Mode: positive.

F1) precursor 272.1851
productMz 97.0647, y 1
productMz 102.0549, y 44, ion C4H8NO2+
productMz 120.0654, y 68, ion C4H10NO3+
productMz 135.1166, y 9, ion C10H15+
productMz 144.0654, y 3, ion C6H10NO3+
productMz 153.1273, y 10, ion C10H17O+
productMz 226.1801, y 2
productMz 254.1747, y 22, ion C14H24NO3+ loss of H2O
productMz 272.1851, y 100, ion C14H26NO4+ (precursor)
Interpretation: Composition C14H26NO4+; not identified further. Likely class: Carboxylic acids and derivatives. Confidence 1.00. Elutes at 200 s.

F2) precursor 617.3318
productMz 283.0595, y 2
productMz 299.0906, y 4, ion C17H15O5+
productMz 301.0699, y 6, ion C16H13O6+
productMz 325.0702, y 60, ion C18H13O6+
productMz 343.0812, y 4, ion C18H15O7+
productMz 453.1907, y 11
productMz 471.2011, y 91, ion C26H31O8+
productMz 599.3214, y 100, ion C34H47O9+ loss of H2O
productMz 617.3318, y 6, ion C34H49O10+ (precursor)
Interpretation: Precursor ion composition C34H49O10+; no structure assigned. Elutes at 201 s.

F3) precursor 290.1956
productMz 102.0550, y 100, ion C4H8NO2+
productMz 120.0655, y 53, ion C4H10NO3+
productMz 135.1168, y 4, ion C10H15+
productMz 153.1275, y 8, ion C10H17O+
productMz 254.1749, y 23, ion C14H24NO3+ loss of 2 H2O
productMz 272.1853, y 32, ion C14H26NO4+ loss of H2O
productMz 290.1957, y 20, ion C14H28NO5+ (precursor)
Interpretation: Ion C14H28NO5+, likely [M+H]+ of C14H27NO5; structure open. Likely class: Carboxylic acids and derivatives. Confidence 0.99. Elutes at 201 s.
Chance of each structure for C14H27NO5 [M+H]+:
3-hydroxydecanoyl homoserine, CCCCCCCC(O)CC(=O)NC(CCO)C(=O)O (in silico) 0.12
none of these 0.88

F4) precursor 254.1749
productMz 83.0856, y 2, ion C6H11+
productMz 93.0699, y 2, ion C7H9+
productMz 97.0648, y 3, ion C6H9O+
productMz 102.0549, y 44, ion C4H8NO2+
productMz 107.0855, y 2, ion C8H11+
productMz 135.1168, y 21, ion C10H15+
productMz 153.1274, y 21, ion C10H17O+
productMz 208.1696, y 3, ion C13H22NO+ loss of CH2O2
productMz 226.1803, y 3, ion C13H24NO2+ loss of CO
productMz 236.1645, y 2, ion C14H22NO2+ loss of H2O
productMz 254.1749, y 100, ion C14H24NO3+ (precursor)
Interpretation: Composition C14H24NO3+; not identified further. Likely class: Carboxylic acids and derivatives. Confidence 1.00. Elutes at 202 s.

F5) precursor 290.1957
productMz 102.0550, y 100, ion C4H8NO2+
productMz 120.0656, y 53, ion C4H10NO3+
productMz 135.1168, y 5, ion C10H15+
productMz 146.0448, y 2
productMz 153.1275, y 8, ion C10H17O+
productMz 226.1802, y 2
productMz 254.1750, y 22, ion C14H24NO3+ loss of 2 H2O
productMz 272.1854, y 33, ion C14H26NO4+ loss of H2O
productMz 290.1958, y 21, ion C14H28NO5+ (precursor)
Interpretation: Ion C14H28NO5+, likely [M+H]+ of C14H27NO5; structure open. Likely class: Carboxylic acids and derivatives. Confidence 0.99. Elutes at 204 s.
Chance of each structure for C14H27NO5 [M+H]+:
3-hydroxydecanoyl homoserine, CCCCCCCC(O)CC(=O)NC(CCO)C(=O)O (in silico) 0.12
none of these 0.88

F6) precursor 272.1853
productMz 97.0648, y 1
productMz 102.0550, y 37, ion C4H8NO2+
productMz 120.0655, y 58, ion C4H10NO3+
productMz 135.1168, y 8, ion C10H15+
productMz 144.0656, y 2, ion C6H10NO3+
productMz 153.1275, y 10, ion C10H17O+
productMz 226.1803, y 2
productMz 254.1750, y 20, ion C14H24NO3+ loss of H2O
productMz 272.1854, y 100, ion C14H26NO4+ (precursor)
Interpretation: Composition C14H26NO4+; not identified further. Likely class: Carboxylic acids and derivatives. Confidence 1.00. Elutes at 205 s.

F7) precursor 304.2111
productMz 88.0394, y 3, ion C3H6NO2+
productMz 102.0550, y 59, ion C4H8NO2+
productMz 116.0707, y 33, ion C5H10NO2+
productMz 134.0812, y 31, ion C5H12NO3+
productMz 135.1168, y 3
productMz 153.1275, y 5, ion C10H17O+
productMz 160.0605, y 2, ion C6H10NO4+
productMz 254.1750, y 15, ion C14H24NO3+ loss of CH6O2
productMz 263.1154, y 3
productMz 263.1615, y 4
productMz 268.1906, y 18, ion C15H26NO3+ loss of 2 H2O
productMz 272.1854, y 19, ion C14H26NO4+ loss of CH4O
productMz 286.2009, y 100, ion C15H28NO4+ loss of H2O
productMz 304.2113, y 21, ion C15H30NO5+ (precursor)
Interpretation: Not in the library, but it fragments like 3-hydroxypentanoyl homoserine (CCC(O)CC(=O)NC(CCO)C(=O)O) offset by +84.0939 = +C6H12. Ion C15H30NO5+, neutral C15H29NO5. The formula is firmer than the structure. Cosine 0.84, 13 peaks. Elutes at 223 s.

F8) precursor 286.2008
productMz 88.0395, y 3, ion C3H6NO2+
productMz 102.0551, y 4, ion C4H8NO2+
productMz 114.0551, y 1
productMz 116.0707, y 16, ion C5H10NO2+
productMz 134.0813, y 11, ion C5H12NO3+
productMz 135.1170, y 2, ion C10H15+
productMz 153.1276, y 2, ion C10H17O+
productMz 158.0815, y 4, ion C7H12NO3+
productMz 208.1698, y 1
productMz 226.1805, y 1, ion C13H24NO2+ loss of C2H4O2
productMz 254.1752, y 3, ion C14H24NO3+ loss of CH4O
productMz 268.1908, y 15, ion C15H26NO3+ loss of H2O
productMz 286.2011, y 100, ion C15H28NO4+ (precursor)
Interpretation: Composition C15H28NO4+; not identified further. Likely class: Carboxylic acids and derivatives. Confidence 1.00. Elutes at 223 s.

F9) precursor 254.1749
productMz 79.0545, y 2
productMz 81.0701, y 2
productMz 83.0857, y 3
productMz 93.0700, y 5, ion C7H9+
productMz 95.0856, y 2
productMz 97.0649, y 8, ion C6H9O+
productMz 102.0550, y 100, ion C4H8NO2+
productMz 107.0855, y 6, ion C8H11+
productMz 135.1168, y 54, ion C10H15+
productMz 153.1275, y 52, ion C10H17O+
productMz 208.1697, y 3
productMz 226.1804, y 6, ion C13H24NO2+ loss of CO
productMz 236.1646, y 5, ion C14H22NO2+ loss of H2O
productMz 254.1750, y 79, ion C14H24NO3+ (precursor)
Interpretation: Composition C14H24NO3+; not identified further. Confidence 1.00. Elutes at 227 s.

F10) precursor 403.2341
productMz 86.0966, y 8, ion C5H12N+
productMz 120.0809, y 47, ion C8H10N+
productMz 130.0654, y 12, ion C9H8N+
productMz 211.1443, y 29, ion C11H19N2O2+
productMz 239.1393, y 42, ion C12H19N2O3+
productMz 242.0926, y 12, ion C13H12N3O2+
productMz 245.1287, y 8, ion C14H17N2O2+
productMz 273.1234, y 12, ion C15H17N2O3+
productMz 339.1262, y 4
productMz 358.2132, y 79, ion C20H28N3O3+ loss of CH3NO
productMz 385.2377, y 13
productMz 385.2770, y 4
productMz 386.2078, y 38, ion C21H28N3O4+ loss of NH3
productMz 403.2323, y 100, ion C21H31N4O4+ (precursor)
Interpretation: Best ion formula, uncertain: C21H31N4O4+. Confidence 0.60. Elutes at 236 s.

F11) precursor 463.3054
productMz 127.1118, y 4, ion C8H15O+
productMz 155.1068, y 15, ion C9H15O2+
productMz 165.1276, y 3
productMz 167.1069, y 16, ion C10H15O2+
productMz 183.1018, y 11, ion C10H15O3+
productMz 183.1382, y 19, ion C11H19O2+
productMz 185.1174, y 14, ion C10H17O3+
productMz 195.1017, y 3
productMz 209.1175, y 13, ion C12H17O3+
productMz 249.1850, y 8, ion C16H25O2+
productMz 281.1745, y 24, ion C16H25O4+
productMz 281.2109, y 4, ion C17H29O3+
productMz 293.1745, y 98, ion C17H25O4+
productMz 377.2327, y 3
productMz 409.2741, y 6, ion C27H37O3+ loss of 3 H2O
productMz 427.2848, y 17, ion C27H39O4+ loss of 2 H2O
productMz 445.2953, y 72, ion C27H41O5+ loss of H2O
productMz 463.3053, y 100, ion C27H43O6+ (precursor)
Interpretation: Formula only (level 4): ion C27H43O6+; adduct uncertain. Elutes at 237 s.

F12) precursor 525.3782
productMz 109.1012, y 9, ion C8H13+
productMz 127.1118, y 13, ion C8H15O+
productMz 155.1068, y 16, ion C9H15O2+
productMz 165.1277, y 13, ion C11H17O+
productMz 175.1482, y 10, ion C13H19+
productMz 193.1589, y 14, ion C13H21O+
productMz 211.1695, y 33, ion C13H23O2+
productMz 221.1540, y 21, ion C14H21O2+
productMz 239.1644, y 10, ion C14H23O3+
productMz 281.2109, y 16, ion C17H29O3+
productMz 319.2272, y 13, ion C20H31O3+
productMz 361.2378, y 22
productMz 365.2691, y 20, ion C22H37O4+
productMz 453.3366, y 44, ion C30H45O3+ loss of H8O4
productMz 471.3475, y 100, ion C30H47O4+ loss of 3 H2O
productMz 489.3582, y 64, ion C30H49O5+ loss of 2 H2O
productMz 507.3687, y 21, ion C30H51O6+ loss of H2O
productMz 525.3787, y 20, ion C30H53O7+ (precursor)
Interpretation: Ion C30H53O7+, likely [M+H]+ of C30H52O7; structure open. Confidence 0.82. Elutes at 242 s.
Chance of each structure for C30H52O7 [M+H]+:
CC(C)(O)C1CCC(C)(C2CCC(C)(C3CCC(C(C)(O)CCC4OC(C)(C)C5CCC4(C)O5)O3)O2)O1 0.07
CC(C)(O)C1CCC(C)(C2CCC(C)(C3CCC(C4(C)CCC(C5(C)CCC(C(C)(C)O)O5)O4)O3)O2)O1 0.05
CC(O)C1CCC(C)(C2CCC(C)(C3CCC(C4(C)CCC(C)(C5(C)CCC(C(C)(C)O)O5)O4)O3)O2)O1 0.04
none of these 0.84

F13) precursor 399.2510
productMz 83.0858, y 6, ion C6H11+
productMz 101.0962, y 10, ion C6H13O+
productMz 143.0105, y 3, ion C2H8O5P+
productMz 199.0732, y 80, ion C6H16O5P+
productMz 225.0890, y 3, ion C8H18O5P+
productMz 299.1615, y 100, ion C12H28O6P+
productMz 358.1514, y 3
productMz 358.2076, y 7
productMz 399.2511, y 56, ion C18H40O7P+ (precursor)
Interpretation: Neutral formula C18H39O7P ([M+H]+); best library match Tri(butoxyethyl)phosphate, SMILES CCCCOCCOP(=O)(OCCOCCCC)OCCOCCCC. The spectrum does not separate it from CCCCOC(C)OP(=O)(OC(C)OCCCC)OC(C)OCCCC. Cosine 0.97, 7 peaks. Elutes at 317 s.

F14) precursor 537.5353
productMz 281.2950, y 36, ion C18H37N2+
productMz 282.2789, y 12, ion C18H36NO+
productMz 299.3053, y 30, ion C18H39N2O+
productMz 519.5251, y 2, ion C34H67N2O+ loss of H2O
productMz 537.5359, y 100, ion C34H69N2O2+ (precursor)
Interpretation: Ion C34H69N2O2+, likely [M+H]+ of C34H68N2O2; structure open. Likely class: Fatty Acyls. Confidence 1.00. Elutes at 414 s.
Chance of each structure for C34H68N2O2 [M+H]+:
N-[2-(hexadecanoylamino)ethyl]hexadecanamide, CCCCCCCCCCCCCCCC(=O)NCCNC(=O)CCCCCCCCCCCCCCC 0.46
2-hexyl-N-[2-(2-hexyldecanoylamino)ethyl]decanamide, CCCCCCCCC(CCCCCC)C(=O)NCCNC(=O)C(CCCCCC)CCCCCCCC 0.03
none of these 0.51

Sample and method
Source: Methylobacter tundripaludum
Mass spectrometer: Q-Exactive
Preparation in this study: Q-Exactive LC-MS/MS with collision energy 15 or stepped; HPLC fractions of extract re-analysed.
Method: collision energy 15
Project: Methylobacter Natural Product Discovery
